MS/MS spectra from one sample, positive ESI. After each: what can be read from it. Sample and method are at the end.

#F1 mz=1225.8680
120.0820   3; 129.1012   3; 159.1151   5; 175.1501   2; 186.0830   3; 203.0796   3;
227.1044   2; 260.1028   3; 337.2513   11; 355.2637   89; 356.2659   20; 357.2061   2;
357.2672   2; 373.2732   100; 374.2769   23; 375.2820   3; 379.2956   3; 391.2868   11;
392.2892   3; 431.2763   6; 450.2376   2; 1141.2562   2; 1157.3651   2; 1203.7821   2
Unassigned. tR 290 s.

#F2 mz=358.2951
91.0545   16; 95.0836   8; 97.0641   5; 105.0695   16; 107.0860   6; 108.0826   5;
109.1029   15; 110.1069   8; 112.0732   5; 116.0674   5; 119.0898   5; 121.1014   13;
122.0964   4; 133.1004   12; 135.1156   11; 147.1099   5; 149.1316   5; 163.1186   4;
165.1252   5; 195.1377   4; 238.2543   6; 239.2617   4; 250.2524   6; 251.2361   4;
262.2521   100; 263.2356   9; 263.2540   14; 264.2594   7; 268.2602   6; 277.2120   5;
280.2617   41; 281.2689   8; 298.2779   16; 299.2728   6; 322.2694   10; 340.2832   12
The ion is C20H40NO4+. tR 380 s.
Annotated peaks: 91.0545 C7H7+; 97.0641 C6H9O+; 105.0695 C8H9+; 107.0860 C8H11+; 121.1014 C9H13+; 133.1004 C10H13+; 135.1156 C10H15+; 149.1316 C11H17+; 250.2524 C17H32N+; 251.2361 C17H31O+; 262.2521 C18H32N+ (C2H8O4 lost); 263.2356 C18H31O+ (C2H9NO3 lost); 280.2617 C18H34NO+ (C2H6O3 lost); 340.2832 C20H38NO3+ (H2O lost)

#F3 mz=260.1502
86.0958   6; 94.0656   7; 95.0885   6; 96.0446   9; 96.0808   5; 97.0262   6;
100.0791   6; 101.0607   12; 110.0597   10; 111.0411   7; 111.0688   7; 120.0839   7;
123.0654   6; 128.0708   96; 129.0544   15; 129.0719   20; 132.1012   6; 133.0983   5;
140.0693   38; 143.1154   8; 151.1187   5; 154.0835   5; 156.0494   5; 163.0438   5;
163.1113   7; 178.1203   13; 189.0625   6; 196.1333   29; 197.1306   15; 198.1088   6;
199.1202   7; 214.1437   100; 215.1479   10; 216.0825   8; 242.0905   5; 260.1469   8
Ion C12H22NO5+, likely [M+H]+ of C12H21NO5; structure open. Likely class: Carboxylic acids and derivatives. tR 33 s.
Annotated peaks: 86.0958 C5H12N+; 94.0656 C6H8N+; 96.0446 C5H6NO+; 96.0808 C6H10N+; 110.0597 C6H8NO+; 123.0654 C4H11O4+; 128.0708 C6H10NO2+; 129.0544 C6H9O3+; 132.1012 C6H14NO2+; 140.0693 C7H10NO2+; 163.1113 C11H15O+ (CH7NO4 lost); 196.1333 C11H18NO2+ (CH2O2 + H2O lost); 214.1437 C11H20NO3+ (CH2O2 lost); 260.1469 C12H22NO5+ precursor
Structure candidates for C12H21NO5 [M+H]+, most likely first: 0.17 CC(=O)C(CCC(=O)O)NC(CC(C)C)C(=O)O (in silico); 0.83 not listed

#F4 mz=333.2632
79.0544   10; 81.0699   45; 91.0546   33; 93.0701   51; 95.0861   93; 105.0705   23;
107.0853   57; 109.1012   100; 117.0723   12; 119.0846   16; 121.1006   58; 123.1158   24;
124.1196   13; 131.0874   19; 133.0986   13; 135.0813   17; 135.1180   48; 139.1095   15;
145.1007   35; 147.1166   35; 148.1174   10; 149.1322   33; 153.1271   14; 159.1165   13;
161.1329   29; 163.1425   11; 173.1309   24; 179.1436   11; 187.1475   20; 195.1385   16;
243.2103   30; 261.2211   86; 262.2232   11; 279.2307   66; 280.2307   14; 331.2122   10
Ion C18H37O5+, likely [M+H]+ of C18H36O5; structure open. Likely class: Fatty Acyls. tR 279 s.
Annotated peaks: 79.0544 C6H7+; 81.0699 C6H9+; 91.0546 C7H7+; 93.0701 C7H9+; 95.0861 C7H11+; 105.0705 C8H9+; 107.0853 C8H11+; 109.1012 C8H13+; 119.0846 C9H11+; 121.1006 C9H13+; 123.1158 C9H15+; 145.1007 C11H13+; 147.1166 C11H15+; 149.1322 C11H17+; 153.1271 C10H17O+; 159.1165 C12H15+; 161.1329 C12H17+; 179.1436 C12H19O+; 243.2103 C18H27+ (H10O5 lost); 261.2211 C18H29O+ (H8O4 lost); 279.2307 C18H31O2+ (3 H2O lost)

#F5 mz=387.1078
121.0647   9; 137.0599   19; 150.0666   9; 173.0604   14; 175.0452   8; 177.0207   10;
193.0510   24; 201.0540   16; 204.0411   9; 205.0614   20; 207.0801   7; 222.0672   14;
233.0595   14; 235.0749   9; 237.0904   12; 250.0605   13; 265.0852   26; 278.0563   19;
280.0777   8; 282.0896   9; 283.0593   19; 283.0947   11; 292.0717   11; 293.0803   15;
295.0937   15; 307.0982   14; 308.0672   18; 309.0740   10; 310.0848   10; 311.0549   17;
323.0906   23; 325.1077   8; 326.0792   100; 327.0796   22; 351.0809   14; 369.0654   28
Ion C20H19O8+, likely [M+H]+ of C20H18O8; structure open. tR 247 s.
Annotated peaks: 121.0647 C8H9O+; 137.0599 C8H9O2+; 201.0540 C12H9O3+; 207.0801 C15H11O+; 222.0672 C15H10O2+•; 233.0595 C16H9O2+; 235.0749 C16H11O2+; 237.0904 C16H13O2+; 265.0852 C17H13O3+; 278.0563 C17H10O4+•; 283.0593 C16H11O5+; 283.0947 C17H15O4+; 292.0717 C18H12O4+•; 293.0803 C18H13O4+ (C2H6O4 lost); 308.0672 C18H12O5+•; 309.0740 C18H13O5+ (C2H6O3 lost); 311.0549 C17H11O6+ (C3H8O2 lost); 323.0906 C19H15O5+ (CH2O2 + H2O lost); 325.1077 C19H17O5+ (CH2O3 lost); 326.0792 C18H14O6+•
Structure candidates for C20H18O8 [M+H]+, most likely first: 0.30 DCA-CC, COc1cc(C2Oc3c(OC)cc(C=CC(=O)O)cc3C2C(=O)O)ccc1O; 0.10 COc1cc(C=C(C(=O)O)C(=Cc2ccc(O)c(OC)c2)C(=O)O)ccc1O; 0.08 8,5'-Diferulic acid, COc1cc(C=C(C(=O)O)c2cc(C=CC(=O)O)cc(OC)c2O)ccc1O; 0.07 COc1cc(C=C(C(=O)O)c2c(C=CC(=O)O)ccc(OC)c2O)ccc1O; 0.03 3,4-bis(4-hydroxy-3-methoxyphenyl)hexa-2,4-dienedioic acid, COc1cc(C(=CC(=O)O)C(=CC(=O)O)c2ccc(O)c(OC)c2)ccc1O; 0.42 not listed

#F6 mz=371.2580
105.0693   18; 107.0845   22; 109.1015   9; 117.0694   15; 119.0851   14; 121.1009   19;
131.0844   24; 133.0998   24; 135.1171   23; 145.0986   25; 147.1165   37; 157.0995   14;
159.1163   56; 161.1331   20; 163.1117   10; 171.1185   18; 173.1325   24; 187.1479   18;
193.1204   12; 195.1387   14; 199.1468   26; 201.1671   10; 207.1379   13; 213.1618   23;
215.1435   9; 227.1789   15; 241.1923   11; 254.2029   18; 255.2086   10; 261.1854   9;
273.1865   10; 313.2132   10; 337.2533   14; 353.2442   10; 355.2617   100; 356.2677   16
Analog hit: 1beta,3alpha,7alpha-Trihydroxy-5beta-cholan-24-oic Acid | CC(CCC(=O)O)C1CCC2C3C(O)CC4CC(O)CC(O)C4(C)C3CCC12C | [M+H-2H2O]+ | delta -2.0157 | -H2. Ion formula C24H35O3+. The formula is firmer than the structure. tR 297 s.
Annotated peaks: 105.0693 C8H9+; 107.0845 C8H11+; 109.1015 C8H13+; 117.0694 C9H9+; 119.0851 C9H11+; 121.1009 C9H13+; 131.0844 C10H11+; 135.1171 C10H15+; 147.1165 C11H15+; 159.1163 C12H15+; 161.1331 C12H17+; 163.1117 C11H15O+; 173.1325 C13H17+; 187.1479 C14H19+; 199.1468 C15H19+; 207.1379 C13H19O2+; 227.1789 C17H23+; 254.2029 C19H26+•

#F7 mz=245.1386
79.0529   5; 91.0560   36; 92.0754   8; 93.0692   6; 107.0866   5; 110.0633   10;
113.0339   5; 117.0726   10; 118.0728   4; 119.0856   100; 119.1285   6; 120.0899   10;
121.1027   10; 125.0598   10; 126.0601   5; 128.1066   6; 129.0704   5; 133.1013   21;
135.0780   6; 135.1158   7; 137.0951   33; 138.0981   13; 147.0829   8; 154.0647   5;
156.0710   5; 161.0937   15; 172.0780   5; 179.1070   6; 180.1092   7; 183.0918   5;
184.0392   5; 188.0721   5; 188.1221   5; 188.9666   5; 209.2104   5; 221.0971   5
The ion is C12H21O5+. This ion alone may not settle the call. tR 176 s.
Annotated peaks: 93.0692 C7H9+; 119.0856 C9H11+; 125.0598 C7H9O2+; 129.0704 C10H9+; 133.1013 C10H13+; 135.1158 C10H15+; 137.0951 C9H13O+; 179.1070 C11H15O2+ (CH6O3 lost)

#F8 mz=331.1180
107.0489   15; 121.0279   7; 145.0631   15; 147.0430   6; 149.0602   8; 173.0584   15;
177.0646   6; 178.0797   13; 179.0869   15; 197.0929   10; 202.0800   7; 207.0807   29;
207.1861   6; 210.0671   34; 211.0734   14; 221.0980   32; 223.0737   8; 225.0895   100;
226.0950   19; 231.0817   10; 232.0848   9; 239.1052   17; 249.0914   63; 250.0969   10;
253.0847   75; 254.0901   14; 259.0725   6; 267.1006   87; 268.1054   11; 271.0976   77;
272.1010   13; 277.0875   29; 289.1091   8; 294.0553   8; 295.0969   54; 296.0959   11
Ion C18H19O6+, likely [M+H]+ of C18H18O6; structure open. tR 220 s.
Annotated peaks: 107.0489 C7H7O+; 121.0279 C7H5O2+; 147.0430 C9H7O2+; 149.0602 C9H9O2+; 173.0584 C11H9O2+; 207.0807 C15H11O+; 210.0671 C14H10O2+•; 225.0895 C15H13O2+; 239.1052 C16H15O2+ (C2H4O4 lost); 249.0914 C17H13O2+ (CH6O4 lost); 253.0847 C16H13O3+ (C2H6O3 lost); 267.1006 C17H15O3+ (CH2O2 + H2O lost); 295.0969 C18H15O4+ (2 H2O lost)

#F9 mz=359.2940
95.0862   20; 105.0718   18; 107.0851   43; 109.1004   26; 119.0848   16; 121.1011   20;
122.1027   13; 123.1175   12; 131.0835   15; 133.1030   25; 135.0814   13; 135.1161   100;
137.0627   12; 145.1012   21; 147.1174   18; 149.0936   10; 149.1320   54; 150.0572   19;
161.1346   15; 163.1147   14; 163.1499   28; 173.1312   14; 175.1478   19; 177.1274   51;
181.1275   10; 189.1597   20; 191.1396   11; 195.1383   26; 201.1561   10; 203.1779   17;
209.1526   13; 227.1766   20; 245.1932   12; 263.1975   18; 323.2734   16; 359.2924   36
The ion is C24H39O2+. Likely class: Steroids and steroid derivatives. tR 415 s.
Annotated peaks: 95.0862 C7H11+; 107.0851 C8H11+; 109.1004 C8H13+; 119.0848 C9H11+; 121.1011 C9H13+; 123.1175 C9H15+; 135.1161 C10H15+; 145.1012 C11H13+; 147.1174 C11H15+; 149.1320 C11H17+; 173.1312 C13H17+; 175.1478 C13H19+; 177.1274 C12H17O+; 195.1383 C12H19O2+; 209.1526 C13H21O2+; 323.2734 C24H35+ (2 H2O lost); 359.2924 C24H39O2+ precursor

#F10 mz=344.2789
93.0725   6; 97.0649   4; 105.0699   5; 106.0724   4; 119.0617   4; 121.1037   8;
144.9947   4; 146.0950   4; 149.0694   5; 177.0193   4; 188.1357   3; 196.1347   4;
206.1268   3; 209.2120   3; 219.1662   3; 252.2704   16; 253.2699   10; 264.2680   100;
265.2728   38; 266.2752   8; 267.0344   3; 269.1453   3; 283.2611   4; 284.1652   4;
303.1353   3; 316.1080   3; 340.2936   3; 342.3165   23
The ion is C19H38NO4+. tR 418 s.
Annotated peaks: 105.0699 C8H9+; 264.2680 C18H34N+ (CH4O4 lost)

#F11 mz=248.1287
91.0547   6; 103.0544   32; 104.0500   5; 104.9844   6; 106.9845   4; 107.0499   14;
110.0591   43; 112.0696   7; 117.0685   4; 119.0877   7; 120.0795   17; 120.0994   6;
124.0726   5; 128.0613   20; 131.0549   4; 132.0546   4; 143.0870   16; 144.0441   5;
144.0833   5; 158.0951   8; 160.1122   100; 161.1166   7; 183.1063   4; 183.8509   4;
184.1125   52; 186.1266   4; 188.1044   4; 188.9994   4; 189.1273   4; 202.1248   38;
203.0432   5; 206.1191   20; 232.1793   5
Ion C14H18NO3+, likely [M+H]+ of C14H17NO3; structure open. Likely class: Carboxylic acids and derivatives. tR 253 s.
Annotated peaks: 91.0547 C7H7+; 103.0544 C8H7+; 104.0500 C7H6N+; 107.0499 C7H7O+; 110.0591 C6H8NO+; 120.0795 C8H10N+; 128.0613 C10H8+•; 144.0441 C9H6NO+; 158.0951 C11H12N+ (C3H6O3 lost); 160.1122 C11H14N+ (C3H4O3 lost); 184.1125 C13H14N+ (CH2O2 + H2O lost); 186.1266 C13H16N+ (CH2O3 lost); 189.1273 C13H17O+ (CHNO2 lost)
Structure candidates for C14H17NO3 [M+H]+, most likely first: 0.44 2-(4-oxopent-2-en-2-ylamino)-3-phenylpropanoic acid, CC(=O)C=C(C)NC(Cc1ccccc1)C(=O)O; 0.56 not listed

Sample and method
Organism or sample type: Mus musculus
MS platform: impact
Study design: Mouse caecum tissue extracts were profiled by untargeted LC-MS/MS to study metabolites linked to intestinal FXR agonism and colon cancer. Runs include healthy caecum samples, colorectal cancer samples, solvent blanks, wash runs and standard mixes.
Material: caecum tissue
Method: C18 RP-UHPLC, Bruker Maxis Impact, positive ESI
Extract: methanol-water (1:1)
Health: healthy
Title: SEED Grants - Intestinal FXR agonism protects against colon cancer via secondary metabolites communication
